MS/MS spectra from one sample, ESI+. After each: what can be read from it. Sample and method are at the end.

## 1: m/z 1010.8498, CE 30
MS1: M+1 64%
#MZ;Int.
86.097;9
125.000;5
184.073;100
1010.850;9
[M+H]+ of PC 52:2, C60H116NO8P. Retention 16.2 min.
Assigned peaks: 1010.850 = C60H117NO8P+ (precursor) | 184.073 = C5H15NO4P+ | 125.000 = C2H6O4P+ | 86.097 = C5H12N+

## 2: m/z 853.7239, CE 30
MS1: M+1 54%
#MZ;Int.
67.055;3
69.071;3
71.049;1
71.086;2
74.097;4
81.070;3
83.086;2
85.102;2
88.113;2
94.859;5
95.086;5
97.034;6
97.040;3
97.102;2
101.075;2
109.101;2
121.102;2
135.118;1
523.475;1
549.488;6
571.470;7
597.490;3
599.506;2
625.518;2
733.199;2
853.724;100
Tentative composition C53H98NaO6+. Retention 16.5 min.
Assigned peaks: 853.724 = C53H98NaO6+ (precursor) | 625.518 = C39H70NaO4+ | 599.506 = C39H67O4+ | 571.470 = C35H64NaO4+ | 523.475 = C33H63O4+ | 135.118 = C10H15+ | 121.102 = C9H13+ | 109.101 = C8H13+ | 97.102 = C7H13+ | 95.086 = C7H11+ | 85.102 = C6H13+ | 83.086 = C6H11+ | 81.070 = C6H9+ | 71.086 = C5H11+ | 71.049 = C4H7O+ | 69.071 = C5H9+ | 67.055 = C5H7+

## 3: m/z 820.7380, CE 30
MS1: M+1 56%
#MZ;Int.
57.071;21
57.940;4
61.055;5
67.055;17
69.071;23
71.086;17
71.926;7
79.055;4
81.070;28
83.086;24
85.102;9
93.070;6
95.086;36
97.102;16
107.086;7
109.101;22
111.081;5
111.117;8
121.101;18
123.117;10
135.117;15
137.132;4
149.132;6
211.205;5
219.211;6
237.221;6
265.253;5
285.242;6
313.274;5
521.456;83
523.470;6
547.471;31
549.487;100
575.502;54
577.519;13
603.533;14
Level 3: TG 48:2 | C51H94O6 | [M+NH4]+. Only the total of carbons and double bonds is known. Retention 16.2 min.
Assigned peaks: 265.253 = C18H33O+ | 237.221 = C16H29O+ | 219.211 = C16H27+ | 211.205 = C14H27O+ | 149.132 = C11H17+ | 137.132 = C10H17+ | 135.117 = C10H15+ | 123.117 = C9H15+ | 121.101 = C9H13+ | 111.117 = C8H15+ | 111.081 = C7H11O+ | 109.101 = C8H13+ | 107.086 = C8H11+ | 97.102 = C7H13+ | 95.086 = C7H11+ | 93.070 = C7H9+ | 85.102 = C6H13+ | 83.086 = C6H11+ | 81.070 = C6H9+ | 79.055 = C6H7+ | 71.086 = C5H11+ | 69.071 = C5H9+ | 67.055 = C5H7+ | 57.071 = C4H9+

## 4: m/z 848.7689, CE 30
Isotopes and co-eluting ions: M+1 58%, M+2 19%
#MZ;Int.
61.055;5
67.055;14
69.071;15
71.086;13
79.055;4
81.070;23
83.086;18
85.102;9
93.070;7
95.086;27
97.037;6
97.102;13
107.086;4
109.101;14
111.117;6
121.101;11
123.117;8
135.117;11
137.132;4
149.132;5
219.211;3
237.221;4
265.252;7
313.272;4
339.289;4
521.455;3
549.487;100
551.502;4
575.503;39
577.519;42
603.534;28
Lipid: TG 50:2 (C53H98O6, [M+NH4]+). Retention 16.5 min.
Assigned peaks: 149.132 = C11H17+ | 135.117 = C10H15+ | 123.117 = C9H15+ | 121.101 = C9H13+ | 111.117 = C8H15+ | 109.101 = C8H13+ | 97.102 = C7H13+ | 95.086 = C7H11+ | 93.070 = C7H9+ | 85.102 = C6H13+ | 83.086 = C6H11+ | 81.070 = C6H9+ | 71.086 = C5H11+ | 69.071 = C5H9+ | 67.055 = C5H7+

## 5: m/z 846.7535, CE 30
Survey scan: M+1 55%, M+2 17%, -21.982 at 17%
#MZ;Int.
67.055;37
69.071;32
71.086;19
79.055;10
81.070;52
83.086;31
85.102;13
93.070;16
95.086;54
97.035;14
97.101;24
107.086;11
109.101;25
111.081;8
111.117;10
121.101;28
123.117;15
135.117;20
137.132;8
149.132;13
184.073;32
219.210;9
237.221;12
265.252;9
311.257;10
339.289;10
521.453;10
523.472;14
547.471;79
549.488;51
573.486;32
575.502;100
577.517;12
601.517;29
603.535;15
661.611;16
triacylglycerol; TG 50:3; C53H96O6; [M+NH4]+. Sum composition; the individual chains are not resolved. Retention 16.4 min.
Assigned peaks: 603.535 = C39H71O4+ | 549.488 = C35H65O4+ | 149.132 = C11H17+ | 137.132 = C10H17+ | 135.117 = C10H15+ | 123.117 = C9H15+ | 121.101 = C9H13+ | 111.117 = C8H15+ | 111.081 = C7H11O+ | 109.101 = C8H13+ | 107.086 = C8H11+ | 97.101 = C7H13+ | 95.086 = C7H11+ | 93.070 = C7H9+ | 85.102 = C6H13+ | 83.086 = C6H11+ | 81.070 = C6H9+ | 79.055 = C6H7+ | 71.086 = C5H11+ | 69.071 = C5H9+ | 67.055 = C5H7+

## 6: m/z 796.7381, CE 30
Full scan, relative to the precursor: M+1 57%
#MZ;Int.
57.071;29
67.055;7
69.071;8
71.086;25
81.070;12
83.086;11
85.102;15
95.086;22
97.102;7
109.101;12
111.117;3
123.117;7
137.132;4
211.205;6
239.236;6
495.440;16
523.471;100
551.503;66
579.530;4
triacylglycerol; TG 46:0; C49H94O6; [M+NH4]+. Only the total of carbons and double bonds is known. Retention 16.4 min.
Assigned peaks: 137.132 = C10H17+ | 123.117 = C9H15+ | 109.101 = C8H13+ | 97.102 = C7H13+ | 95.086 = C7H11+ | 85.102 = C6H13+ | 83.086 = C6H11+ | 81.070 = C6H9+ | 71.086 = C5H11+ | 69.071 = C5H9+ | 67.055 = C5H7+ | 57.071 = C4H9+

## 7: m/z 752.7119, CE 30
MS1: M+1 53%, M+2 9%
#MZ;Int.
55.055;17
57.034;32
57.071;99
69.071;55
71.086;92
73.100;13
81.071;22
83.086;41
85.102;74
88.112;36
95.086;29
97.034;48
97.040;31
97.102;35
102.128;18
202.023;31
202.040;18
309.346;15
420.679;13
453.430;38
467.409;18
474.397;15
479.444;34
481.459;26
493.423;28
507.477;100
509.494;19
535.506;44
Ion formula C47H94NO5+; adduct and structure open. Class: Glycerolipids. Retention 16.3 min.
Assigned peaks: 509.494 = C33H65O3+ | 507.477 = C33H63O3+ | 453.430 = C29H57O3+ | 97.102 = C7H13+ | 95.086 = C7H11+ | 85.102 = C6H13+ | 83.086 = C6H11+ | 81.071 = C6H9+ | 71.086 = C5H11+ | 69.071 = C5H9+ | 57.071 = C4H9+ | 57.034 = C3H5O+ | 55.055 = C4H7+

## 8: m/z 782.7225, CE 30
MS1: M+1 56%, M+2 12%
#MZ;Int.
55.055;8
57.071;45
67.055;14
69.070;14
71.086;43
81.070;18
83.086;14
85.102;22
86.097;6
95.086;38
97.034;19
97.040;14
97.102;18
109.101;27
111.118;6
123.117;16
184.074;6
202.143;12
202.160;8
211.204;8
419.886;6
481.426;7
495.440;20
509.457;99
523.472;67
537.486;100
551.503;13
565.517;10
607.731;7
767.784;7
Level 3: TG 45:0 | C48H92O6 | [M+NH4]+. Only the total of carbons and double bonds is known. Retention 16.3 min.
Assigned peaks: 509.457 = C32H61O4+ | 481.426 = C30H57O4+ | 202.160 = C14H20N+ | 202.143 = C10H20NO3+ | 123.117 = C9H15+ | 111.118 = C8H15+ | 109.101 = C8H13+ | 97.102 = C7H13+ | 95.086 = C7H11+ | 85.102 = C6H13+ | 83.086 = C6H11+ | 81.070 = C6H9+ | 71.086 = C5H11+ | 69.070 = C5H9+ | 67.055 = C5H7+ | 57.071 = C4H9+ | 55.055 = C4H7+

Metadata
Organism: Mus musculus
Acquired on: Thermo Q Exactive Plus Orbitrap
Strain: N2A Piezo1 knockout cell line
Material: Neuro2A cells
Method: positive ionization, reversed phase lipidomics
Time: 48 hours after transfection
This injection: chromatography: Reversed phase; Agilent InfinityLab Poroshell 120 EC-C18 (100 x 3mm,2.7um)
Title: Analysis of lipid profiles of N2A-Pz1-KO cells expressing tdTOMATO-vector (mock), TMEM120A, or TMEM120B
